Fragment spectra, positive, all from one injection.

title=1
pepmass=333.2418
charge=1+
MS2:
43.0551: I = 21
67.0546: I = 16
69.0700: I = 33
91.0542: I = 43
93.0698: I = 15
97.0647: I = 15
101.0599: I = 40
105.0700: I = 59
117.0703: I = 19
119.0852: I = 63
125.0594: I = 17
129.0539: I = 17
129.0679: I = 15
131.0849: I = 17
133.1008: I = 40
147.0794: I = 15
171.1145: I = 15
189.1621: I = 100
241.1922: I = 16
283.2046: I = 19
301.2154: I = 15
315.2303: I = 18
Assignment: The ion is C21H33O3+.
Peaks:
43.0551: C3H7+
67.0546: C5H7+
69.0700: C5H9+
91.0542: C7H7+
93.0698: C7H9+
97.0647: C6H9O+
101.0599: C5H9O2+
105.0700: C8H9+
117.0703: C9H9+
119.0852: C9H11+
125.0594: C7H9O2+
129.0539: C6H9O3+
131.0849: C10H11+
133.1008: C10H13+
147.0794: C10H11O+
189.1621: C14H21+
283.2046: C20H27O+
301.2154: C20H29O2+
315.2303: C21H31O2+

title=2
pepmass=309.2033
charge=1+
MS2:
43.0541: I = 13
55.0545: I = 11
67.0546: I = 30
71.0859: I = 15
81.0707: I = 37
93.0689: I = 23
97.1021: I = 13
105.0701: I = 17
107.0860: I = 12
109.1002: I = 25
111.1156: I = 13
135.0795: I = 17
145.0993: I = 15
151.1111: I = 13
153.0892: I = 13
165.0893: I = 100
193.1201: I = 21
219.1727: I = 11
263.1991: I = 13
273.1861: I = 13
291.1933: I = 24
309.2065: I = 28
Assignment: Likely formula C18H28O4 ([M+H]+, ion C18H29O4+).
Peaks:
43.0541: C3H7+
55.0545: C4H7+
67.0546: C5H7+
71.0859: C5H11+
81.0707: C6H9+
93.0689: C7H9+
97.1021: C7H13+
105.0701: C8H9+
107.0860: C8H11+
109.1002: C8H13+
111.1156: C8H15+
135.0795: C9H11O+
151.1111: C10H15O+
153.0892: C9H13O2+
165.0893: C10H13O2+
193.1201: C12H17O2+
219.1727: C15H23O+
263.1991: C17H27O2+
273.1861: C18H25O2+
291.1933: C18H27O3+
309.2065: precursor

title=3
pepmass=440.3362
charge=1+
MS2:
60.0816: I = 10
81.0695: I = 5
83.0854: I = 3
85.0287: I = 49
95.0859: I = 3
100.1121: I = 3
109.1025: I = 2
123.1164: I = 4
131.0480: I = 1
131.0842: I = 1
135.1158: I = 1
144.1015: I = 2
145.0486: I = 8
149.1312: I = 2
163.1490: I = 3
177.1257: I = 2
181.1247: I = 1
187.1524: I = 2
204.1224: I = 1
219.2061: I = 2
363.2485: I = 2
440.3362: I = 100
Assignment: Lipid: CAR 18:2;O (C25H45NO5, [M+H]+).
Peaks:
60.0816: C3H10N+
81.0695: C6H9+
83.0854: C6H11+
85.0287: C4H5O2+
95.0859: C7H11+
100.1121: C6H14N+
123.1164: C9H15+
145.0486: C6H9O4+
149.1312: C11H17+
163.1490: C12H19+
440.3362: precursor

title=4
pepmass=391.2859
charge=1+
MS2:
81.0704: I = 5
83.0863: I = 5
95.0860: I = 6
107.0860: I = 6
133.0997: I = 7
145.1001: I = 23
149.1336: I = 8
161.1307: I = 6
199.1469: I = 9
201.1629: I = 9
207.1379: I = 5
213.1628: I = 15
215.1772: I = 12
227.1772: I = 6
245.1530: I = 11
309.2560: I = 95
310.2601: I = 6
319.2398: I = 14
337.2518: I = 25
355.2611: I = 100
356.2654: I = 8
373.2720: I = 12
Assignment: C24H38O4, seen as [M+H]+. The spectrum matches 12-Ketolithocholic acid, CC(CCC(=O)O)C1CCC2C3CCC4CC(O)CCC4(C)C3CC(=O)C12C (MSI level 2). Class: Lipids and lipid-like molecules > Steroids and steroid derivatives.
Peaks:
81.0704: C6H9+
83.0863: C6H11+
95.0860: C7H11+
107.0860: C8H11+
133.0997: C10H13+
145.1001: C11H13+
149.1336: C11H17+
161.1307: C12H17+
199.1469: C15H19+
201.1629: C15H21+
213.1628: C16H21+
215.1772: C16H23+
227.1772: C17H23+
245.1530: C16H21O2+
309.2560: C23H33+
319.2398: C24H31+
337.2518: C24H33O+
355.2611: C24H35O2+
373.2720: C24H37O3+

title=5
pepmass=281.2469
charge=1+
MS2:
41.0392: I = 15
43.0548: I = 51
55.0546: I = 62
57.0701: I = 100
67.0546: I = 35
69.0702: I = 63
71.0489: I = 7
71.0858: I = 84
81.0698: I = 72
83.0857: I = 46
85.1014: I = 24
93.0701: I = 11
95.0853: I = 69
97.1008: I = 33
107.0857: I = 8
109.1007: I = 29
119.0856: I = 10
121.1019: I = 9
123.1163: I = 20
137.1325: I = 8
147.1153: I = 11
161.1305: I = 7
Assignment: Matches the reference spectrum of 9,10-Dihydroxystearic acid. Formula C18H36O4, ion [M+H-2H2O]+, structure O=C(O)CCCCCCCC(O)C(O)CCCCCCCC. Chain isomers are possible. Compound class: Lipids and lipid-like molecules > Fatty Acyls. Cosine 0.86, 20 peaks.
Peaks:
55.0546: C4H7+
57.0701: C4H9+
67.0546: C5H7+
69.0702: C5H9+
71.0858: C5H11+
81.0698: C6H9+
83.0857: C6H11+
85.1014: C6H13+
93.0701: C7H9+
95.0853: C7H11+
97.1008: C7H13+
109.1007: C8H13+
119.0856: C9H11+
123.1163: C9H15+
147.1153: C11H15+

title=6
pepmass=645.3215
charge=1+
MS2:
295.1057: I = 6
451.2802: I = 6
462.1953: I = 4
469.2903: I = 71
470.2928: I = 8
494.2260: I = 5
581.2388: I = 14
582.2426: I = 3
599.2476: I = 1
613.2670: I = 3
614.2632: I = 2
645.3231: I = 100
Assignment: Likely formula C33H50O11 ([M+Na]+, ion C33H50NaO11+). Class: Steroids and steroid derivatives.
Peaks:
469.2903: C27H42NaO5+
645.3231: precursor

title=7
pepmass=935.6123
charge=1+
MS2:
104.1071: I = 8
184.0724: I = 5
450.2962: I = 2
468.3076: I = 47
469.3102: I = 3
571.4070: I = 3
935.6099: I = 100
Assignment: The ion is C44H93N2O14P2+. Class: Glycerophospholipids.
Peaks:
104.1071: C5H14NO+
184.0724: C5H15NO4P+
935.6099: precursor

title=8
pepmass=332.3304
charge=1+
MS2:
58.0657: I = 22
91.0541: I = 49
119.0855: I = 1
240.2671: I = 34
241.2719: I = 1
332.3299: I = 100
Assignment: [M]+ of C23H42N: Benzyl-dimethyl-tetradecylammonium, CCCCCCCCCCCCCC[N+](C)(C)Cc1ccccc1, or an isomer much like it. Class: Benzene and substituted derivatives.
Candidates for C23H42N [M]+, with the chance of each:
Benzyl-dimethyl-tetradecylammonium, CCCCCCCCCCCCCC[N+](C)(C)Cc1ccccc1 (97%)
something else (3%)
Peaks:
58.0657: C3H8N+
91.0541: C7H7+
240.2671: C16H34N+
332.3299: precursor

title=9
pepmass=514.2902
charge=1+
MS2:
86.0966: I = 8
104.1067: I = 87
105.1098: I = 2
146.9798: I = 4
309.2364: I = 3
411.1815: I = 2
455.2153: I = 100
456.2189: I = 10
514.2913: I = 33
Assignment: [M+Na]+ of LPC 16:2, C24H46NO7P.
Peaks:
86.0966: C5H12N+
104.1067: C5H14NO+
455.2153: C21H37NaO7P+
514.2913: precursor

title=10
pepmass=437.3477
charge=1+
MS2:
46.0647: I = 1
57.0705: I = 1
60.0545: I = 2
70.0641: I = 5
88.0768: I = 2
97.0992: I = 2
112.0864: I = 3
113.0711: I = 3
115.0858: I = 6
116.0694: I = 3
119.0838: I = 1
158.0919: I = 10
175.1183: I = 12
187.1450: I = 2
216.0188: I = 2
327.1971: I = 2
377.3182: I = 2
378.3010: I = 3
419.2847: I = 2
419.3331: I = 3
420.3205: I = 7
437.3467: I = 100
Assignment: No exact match. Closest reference: FA 14:1 amide of arginine ([M+H]+ 383.3017), shifted by +54.0470 (+C4H6). Ion C24H45N4O3+, neutral C24H44N4O3. The formula is firmer than the structure. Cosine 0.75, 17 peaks.
Peaks:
70.0641: C4H8N+
112.0864: C5H10N3+
113.0711: C5H9N2O+
115.0858: C5H11N2O+
116.0694: C5H10NO2+
158.0919: C6H12N3O2+
175.1183: C6H15N4O2+
187.1450: C9H19N2O2+
377.3182: C23H41N2O2+
378.3010: C23H40NO3+
419.3331: C24H43N4O2+
420.3205: C24H42N3O3+
437.3467: precursor

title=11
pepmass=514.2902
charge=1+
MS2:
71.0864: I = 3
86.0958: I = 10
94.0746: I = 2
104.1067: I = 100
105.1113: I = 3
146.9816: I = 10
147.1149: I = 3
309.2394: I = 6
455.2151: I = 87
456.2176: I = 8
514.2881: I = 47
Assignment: [M+Na]+ of LPC 16:2, C24H46NO7P.
Peaks:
86.0958: C5H12N+
104.1067: C5H14NO+
146.9816: C2H5NaO4P+
455.2151: C21H37NaO7P+
514.2881: precursor

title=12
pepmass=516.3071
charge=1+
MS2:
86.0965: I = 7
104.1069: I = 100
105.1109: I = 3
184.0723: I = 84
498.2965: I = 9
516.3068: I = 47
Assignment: [M+H]+ of LPC 18:4, C26H46NO7P (rule-based lipid annotation). The chain is known only by its carbons and double bonds.
Peaks:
86.0965: C5H12N+
104.1069: C5H14NO+
184.0723: C5H15NO4P+
498.2965: C26H45NO6P+
516.3068: precursor

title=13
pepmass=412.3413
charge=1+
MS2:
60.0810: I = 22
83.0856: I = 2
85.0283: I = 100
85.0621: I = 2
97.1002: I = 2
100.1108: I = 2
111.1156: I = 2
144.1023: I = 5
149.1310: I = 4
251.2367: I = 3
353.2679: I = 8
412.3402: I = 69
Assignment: Level 3: CAR 17:1 | C24H45NO4 | [M+H]+.
Peaks:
60.0810: C3H10N+
85.0283: C4H5O2+
144.1023: C7H14NO2+
353.2679: C21H37O4+
412.3402: precursor

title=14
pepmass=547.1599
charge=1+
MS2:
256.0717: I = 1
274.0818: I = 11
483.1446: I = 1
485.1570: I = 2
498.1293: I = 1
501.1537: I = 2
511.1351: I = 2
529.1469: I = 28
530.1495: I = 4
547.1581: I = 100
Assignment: Likely formula C30H26O10 ([M+H]+, ion C30H27O10+). Class: Naphthopyrans.
Candidates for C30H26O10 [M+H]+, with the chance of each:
Chaetochromin, CC1Oc2cc3c(-c4c(O)cc(O)c5c(O)c6c(cc45)OC(C)C(C)C6=O)c(O)cc(O)c3c(O)c2C(=O)C1C (30%)
Vioxanthin, COc1cc2cc3c(c(O)c2c(O)c1-c1c(OC)cc2cc4c(c(O)c2c1O)C(=O)OC(C)C4)C(=O)OC(C)C3 (21%)
Pigmentosin A, COc1cc(O)c2c(O)c3c(cc2c1-c1c(OC)cc(O)c2c(O)c4c(cc12)CC(C)OC4=O)CC(C)OC3=O (19%)
CC1(O)CC(=O)c2c(cc3c(-c4c(O)cc(O)c5c(O)c6c(cc45)CC(C)(O)CC6=O)c(O)cc(O)c3c2O)C1 (4%)
something else (26%)
Peaks:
485.1570: C29H25O7+
501.1537: C29H25O8+
511.1351: C30H23O8+
529.1469: C30H25O9+
547.1581: precursor

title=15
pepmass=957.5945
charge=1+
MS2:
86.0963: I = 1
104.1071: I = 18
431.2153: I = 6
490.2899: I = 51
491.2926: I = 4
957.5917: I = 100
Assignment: The ion is C44H92N2NaO14P2+. Class: Glycerophospholipids.
Peaks:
104.1071: C5H14NO+
957.5917: precursor

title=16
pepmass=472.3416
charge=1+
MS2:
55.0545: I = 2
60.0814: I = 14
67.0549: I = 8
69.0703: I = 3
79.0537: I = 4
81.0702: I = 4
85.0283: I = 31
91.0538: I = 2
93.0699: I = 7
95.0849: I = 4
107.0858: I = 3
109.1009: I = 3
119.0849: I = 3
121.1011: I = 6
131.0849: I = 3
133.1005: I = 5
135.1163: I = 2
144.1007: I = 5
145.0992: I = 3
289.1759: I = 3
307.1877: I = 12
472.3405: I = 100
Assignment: The ion is C29H46NO4+. Class: Fatty Acyls.
Peaks:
55.0545: C4H7+
60.0814: C3H10N+
67.0549: C5H7+
69.0703: C5H9+
79.0537: C6H7+
81.0702: C6H9+
85.0283: C4H5O2+
91.0538: C7H7+
93.0699: C7H9+
95.0849: C7H11+
107.0858: C8H11+
109.1009: C8H13+
119.0849: C9H11+
121.1011: C9H13+
131.0849: C10H11+
133.1005: C10H13+
135.1163: C10H15+
144.1007: C7H14NO2+
307.1877: C18H27O4+
472.3405: precursor

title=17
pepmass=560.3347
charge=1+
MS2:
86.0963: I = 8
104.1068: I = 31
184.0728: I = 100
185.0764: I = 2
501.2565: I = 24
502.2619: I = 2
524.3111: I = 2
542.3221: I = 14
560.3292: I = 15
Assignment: The ion is C26H52NNaO8P+. Class: Glycerophospholipids. Another ion of the same compound would help confirm this.
Peaks:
86.0963: C5H12N+
104.1068: C5H14NO+
501.2565: C23H43NaO8P+
542.3221: C26H50NNaO7P+
560.3292: precursor

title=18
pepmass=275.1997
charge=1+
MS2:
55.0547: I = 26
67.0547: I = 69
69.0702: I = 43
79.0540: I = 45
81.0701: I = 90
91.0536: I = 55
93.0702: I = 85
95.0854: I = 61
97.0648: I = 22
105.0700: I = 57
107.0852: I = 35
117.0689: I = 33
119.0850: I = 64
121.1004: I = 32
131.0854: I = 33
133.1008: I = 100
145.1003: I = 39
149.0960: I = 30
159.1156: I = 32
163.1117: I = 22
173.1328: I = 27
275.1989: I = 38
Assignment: The ion is C18H27O2+. Class: Fatty Acyls.
Peaks:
55.0547: C4H7+
67.0547: C5H7+
69.0702: C5H9+
79.0540: C6H7+
81.0701: C6H9+
91.0536: C7H7+
93.0702: C7H9+
95.0854: C7H11+
97.0648: C6H9O+
105.0700: C8H9+
107.0852: C8H11+
117.0689: C9H9+
119.0850: C9H11+
121.1004: C9H13+
131.0854: C10H11+
133.1008: C10H13+
145.1003: C11H13+
149.0960: C10H13O+
159.1156: C12H15+
163.1117: C11H15O+
173.1328: C13H17+
275.1989: precursor

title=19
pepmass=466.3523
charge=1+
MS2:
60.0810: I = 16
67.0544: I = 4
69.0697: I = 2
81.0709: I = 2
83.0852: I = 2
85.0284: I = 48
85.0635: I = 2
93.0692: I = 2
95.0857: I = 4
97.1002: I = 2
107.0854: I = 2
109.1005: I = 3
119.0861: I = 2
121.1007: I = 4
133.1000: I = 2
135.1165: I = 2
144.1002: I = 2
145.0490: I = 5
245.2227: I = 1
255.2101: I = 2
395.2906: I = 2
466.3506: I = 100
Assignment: [M+H]+ of CAR 20:3;O, C27H47NO5 (rule-based lipid annotation).
Peaks:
60.0810: C3H10N+
67.0544: C5H7+
69.0697: C5H9+
81.0709: C6H9+
83.0852: C6H11+
85.0284: C4H5O2+
93.0692: C7H9+
95.0857: C7H11+
107.0854: C8H11+
109.1005: C8H13+
121.1007: C9H13+
135.1165: C10H15+
144.1002: C7H14NO2+
145.0490: C6H9O4+
466.3506: precursor

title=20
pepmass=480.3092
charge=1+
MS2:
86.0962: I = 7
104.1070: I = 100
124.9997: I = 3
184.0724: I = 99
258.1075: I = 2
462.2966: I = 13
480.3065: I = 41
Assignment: Level 3: LPC 15:1 | C23H46NO7P | [M+H]+.
Peaks:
86.0962: C5H12N+
104.1070: C5H14NO+
184.0724: C5H15NO4P+
462.2966: C23H45NO6P+
480.3065: precursor

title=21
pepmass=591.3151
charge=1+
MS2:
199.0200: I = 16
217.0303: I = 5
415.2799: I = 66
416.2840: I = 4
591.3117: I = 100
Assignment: Likely formula C30H48O10 ([M+Na]+, ion C30H48NaO10+). Class: Steroids and steroid derivatives.
Candidates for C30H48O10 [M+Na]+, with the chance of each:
chenodeoxycholoyl-24-O-(beta-glucuronate), CC(CCC(=O)OC1OC(C(=O)O)C(O)C(O)C1O)C1CCC2C3C(O)CC4CC(O)CCC4(C)C3CCC12C (18%)
hyodeoxycholate 6-O-(beta-glucuronate), CC(CCC(=O)O)C1CCC2C3CC(OC4OC(C(=O)O)C(O)C(O)C4O)C4CC(O)CCC4(C)C3CCC12C (10%)
CC(CCC(=O)O)C1CCC2C3C(O)CC4CC(OC5OC(C(=O)O)C(O)C(O)C5O)CCC4(C)C3CCC12C (7%)
deoxycholoyl-24-O-(beta-glucuronate), CC(CCC(=O)OC1OC(C(=O)O)C(O)C(O)C1O)C1CCC2C3CCC4CC(O)CCC4(C)C3CC(O)C12C (7%)
something else (58%)
Peaks:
199.0200: C6H8NaO6+
217.0303: C6H10NaO7+
415.2799: C24H40NaO4+
591.3117: precursor

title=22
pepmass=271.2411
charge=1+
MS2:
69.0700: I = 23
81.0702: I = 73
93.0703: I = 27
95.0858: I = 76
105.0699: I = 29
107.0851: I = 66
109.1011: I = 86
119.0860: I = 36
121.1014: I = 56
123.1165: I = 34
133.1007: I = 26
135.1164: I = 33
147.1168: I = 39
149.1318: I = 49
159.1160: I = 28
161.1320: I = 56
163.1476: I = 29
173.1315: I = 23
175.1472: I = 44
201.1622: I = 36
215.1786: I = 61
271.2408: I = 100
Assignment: The ion is C20H31+.
Peaks:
69.0700: C5H9+
81.0702: C6H9+
93.0703: C7H9+
95.0858: C7H11+
105.0699: C8H9+
107.0851: C8H11+
109.1011: C8H13+
119.0860: C9H11+
121.1014: C9H13+
123.1165: C9H15+
133.1007: C10H13+
135.1164: C10H15+
147.1168: C11H15+
149.1318: C11H17+
159.1160: C12H15+
161.1320: C12H17+
163.1476: C12H19+
173.1315: C13H17+
175.1472: C13H19+
201.1622: C15H21+
215.1786: C16H23+
271.2408: precursor

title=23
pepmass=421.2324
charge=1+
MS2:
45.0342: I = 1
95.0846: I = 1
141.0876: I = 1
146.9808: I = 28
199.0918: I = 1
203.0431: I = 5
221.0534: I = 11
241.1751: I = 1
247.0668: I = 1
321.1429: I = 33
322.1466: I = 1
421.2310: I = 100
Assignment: Likely formula C18H39O7P ([M+Na]+, ion C18H39NaO7P+). Class: Organic phosphoric acids and derivatives.
Candidates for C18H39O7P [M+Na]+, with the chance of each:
Tri(butoxyethyl)phosphate, CCCCOCCOP(=O)(OCCOCCCC)OCCOCCCC (17%)
something else (83%)
Peaks:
146.9808: C2H5NaO4P+
203.0431: C6H13NaO4P+
221.0534: C6H15NaO5P+
321.1429: C12H27NaO6P+
421.2310: precursor

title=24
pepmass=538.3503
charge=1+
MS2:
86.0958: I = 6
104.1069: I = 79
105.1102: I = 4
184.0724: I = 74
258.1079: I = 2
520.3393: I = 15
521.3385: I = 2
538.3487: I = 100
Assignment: [M+H]+ of LPC 18:1;O, C26H52NO8P.
Peaks:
86.0958: C5H12N+
104.1069: C5H14NO+
184.0724: C5H15NO4P+
520.3393: C26H51NO7P+
538.3487: precursor

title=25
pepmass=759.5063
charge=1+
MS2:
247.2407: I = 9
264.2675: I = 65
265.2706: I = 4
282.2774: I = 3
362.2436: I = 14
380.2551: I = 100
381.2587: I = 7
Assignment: The ion is C36H77N2O10P2+. Class: Organic phosphoric acids and derivatives.
Peaks:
247.2407: C18H31+
264.2675: C18H34N+

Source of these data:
Organism or sample type: Homo sapiens
Acquired on: 6545 Q-TOF LC/MS
Data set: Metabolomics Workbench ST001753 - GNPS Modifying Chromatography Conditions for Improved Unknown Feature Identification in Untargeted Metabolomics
Tags: GNPS
